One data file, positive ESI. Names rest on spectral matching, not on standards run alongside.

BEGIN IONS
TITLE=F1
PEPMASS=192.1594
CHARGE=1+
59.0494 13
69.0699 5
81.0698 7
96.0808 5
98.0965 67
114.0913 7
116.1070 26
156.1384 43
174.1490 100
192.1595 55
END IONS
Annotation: The precursor loses H2O (water) to 174.1490. Triisopropanolamine, C9H21NO3, [M+H]+, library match (level 2). SMILES CC(O)CN(CC(C)O)CC(C)O. It comes off at 327 s. CE 40.

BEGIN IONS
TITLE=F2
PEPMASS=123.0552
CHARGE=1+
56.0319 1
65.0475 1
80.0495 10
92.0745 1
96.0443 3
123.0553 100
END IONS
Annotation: Assigned ions: 96.0443 C5H6NO+, 80.0495 C5H6N+. Likely formula C6H6N2O ([M+H]+, ion C6H7N2O+). Confidence 0.94. It comes off at 327 s. CE 40.
Structure candidates for C6H6N2O [M+H]+, most likely first: Nicotinamide, NC(=O)c1cccnc1 48% | Isonicotinamide, NC(=O)c1ccncc1 32% | not listed 20%

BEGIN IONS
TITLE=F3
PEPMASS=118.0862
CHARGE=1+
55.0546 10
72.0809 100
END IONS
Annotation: The ion is C5H12NO2+. Class: Carboxylic acids and derivatives. Confidence 1.00. It comes off at 333 s. CE 40.

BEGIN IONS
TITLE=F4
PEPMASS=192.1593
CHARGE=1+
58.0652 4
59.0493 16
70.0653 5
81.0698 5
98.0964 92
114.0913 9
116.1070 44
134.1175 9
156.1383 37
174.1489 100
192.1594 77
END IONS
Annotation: [M+H]+ of Triisopropanolamine (C9H21NO3); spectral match. CC(O)CN(CC(C)O)CC(C)O. It comes off at 339 s. CE 40.

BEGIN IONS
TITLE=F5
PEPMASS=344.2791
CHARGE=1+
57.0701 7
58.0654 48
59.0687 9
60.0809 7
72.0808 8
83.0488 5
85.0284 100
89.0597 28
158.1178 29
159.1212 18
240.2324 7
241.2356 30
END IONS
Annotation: The ion is C19H38NO4+. Class: Fatty Acyls. Confidence 0.98. It comes off at 340 s. CE 40.

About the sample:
Source: Mus musculus
MS platform: Thermo Q Exactive Orbitrap
Material: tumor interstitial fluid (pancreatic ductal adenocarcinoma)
Genotype: myeloid Arg1 knockout (LysM-Cre; Arg1fl/fl)
Sample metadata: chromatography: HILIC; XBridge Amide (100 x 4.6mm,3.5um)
Dataset: HPLC-MS-MS analysis amino acid levels in PDAC IF samples upon arginase inhibition
